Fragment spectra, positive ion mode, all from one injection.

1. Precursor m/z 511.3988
strong (>30%): 57.070 [C4H9+] 71.086 [C5H11+] 97.101 [C7H13+] 125.096 [C8H13O+] 189.112 [C9H17O4+] 511.398 [C30H55O6+ precursor]
medium (5-30%): 55.055 [C4H7+] 67.054 [C5H7+] 69.070 [C5H9+] 81.070 [C6H9+] 83.086 [C6H11+] 85.101 [C6H13+] 95.085 [C7H11+] 107.086 [C8H11+] 109.101 [C8H13+] 123.117 [C9H15+] 171.101 [C9H15O3+] 227.127 [C12H19O4+]
Assignment: Tentative composition C30H55O6+. Class: Glycerolipids. tR 539 s.

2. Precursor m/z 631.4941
strong (>30%): 67.055 [C5H7+] 81.070 [C6H9+] 95.085 [C7H11+] 107.086 [C8H11+] 109.101 [C8H13+] 121.101 [C9H13+] 149.096 [C10H13O+] 631.495 [C39H67O6+ precursor]
medium (5-30%): 69.070 [C5H9+] 79.054 [C6H7+] 83.086 [C6H11+] 93.070 [C7H9+] 105.070 [C8H9+] 119.086 [C9H11+] 123.117 [C9H15+] 133.101 [C10H13+] 135.117 [C10H15+] 161.132 [C12H17+]
Assignment: Level 4: C39H67O6+. tR 507 s.

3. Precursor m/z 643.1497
strong (>30%): 59.050 [C3H7O+]
medium (5-30%): 57.034 [C3H5O+] 87.044 [C4H7O2+] 99.080 [C6H11O+] 115.075 [C6H11O2+] 117.091 [C6H13O2+] 175.133 [C9H19O3+] 574.856
weak (<5%): 57.985 108.086 225.243 285.025 [C11H9O9+]
Assignment: Best formula C27H30O18 as [M+H]+; not identified further. tR 639 s.

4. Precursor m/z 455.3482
strong (>30%): 53.914 57.070 [C4H9+] 67.055 [C5H7+] 69.005 69.070 [C5H9+] 71.086 [C5H11+] 81.070 [C6H9+] 83.086 [C6H11+] 95.086 [C7H11+] 107.086 [C8H11+] 109.102 [C8H13+] 123.117 [C9H15+] 125.096 [C8H13O+] 150.187 327.290 395.334 437.338 [C25H45N2O4+]
Assignment: Best formula C25H46N2O5 as [M+H]+; not identified further. tR 518 s.

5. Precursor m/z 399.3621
strong (>30%): 81.070 [C6H9+] 95.085 [C7H11+] 109.101 [C8H13+] 147.117 [C11H15+] 159.117 [C12H15+] 161.132 [C12H17+] 173.132 [C13H17+] 381.353 [C28H45+] 399.362 [C28H47O+ precursor]
medium (5-30%): 69.070 [C5H9+] 83.085 [C6H11+] 97.101 [C7H13+] 105.069 [C8H9+] 107.085 [C8H11+] 145.101 [C11H13+] 177.127 [C12H17O+] 199.148 [C15H19+] 213.163 [C16H21+]
Assignment: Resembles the [M+H-H2O]+ spectrum of 7alpha-Hydroxycholesterol (CC(C)CCCC(C)C1CCC2C3C(O)C=C4CC(O)CCC4(C)C3CCC12C, m/z 385.3465); the precursor differs by +CH2. (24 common, 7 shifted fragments) Ion formula C28H47O+. Most simply one more CH2 (methylated form or homolog), position undetermined. Treat the relationship as a lead only. tR 532 s.

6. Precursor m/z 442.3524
strong (>30%): 69.070 [C5H9+] 97.065 [C6H9O+] 125.060 [C7H9O2+] 143.070 [C7H11O3+] 265.253 [C18H33O+]
medium (5-30%): 67.055 [C5H7+] 71.086 [C5H11+] 81.070 [C6H9+] 83.086 [C6H11+] 95.085 [C7H11+] 97.101 [C7H13+] 109.101 [C8H13+] 111.117 [C8H15+] 115.075 [C6H11O2+] 121.101 [C9H13+] 135.117 [C10H15+] 149.132 [C11H17+] 247.243
Assignment: The ion is C25H48NO5+. tR 510 s.

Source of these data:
Source given for the study: environmental samples
MS platform: Q Exactive
Method: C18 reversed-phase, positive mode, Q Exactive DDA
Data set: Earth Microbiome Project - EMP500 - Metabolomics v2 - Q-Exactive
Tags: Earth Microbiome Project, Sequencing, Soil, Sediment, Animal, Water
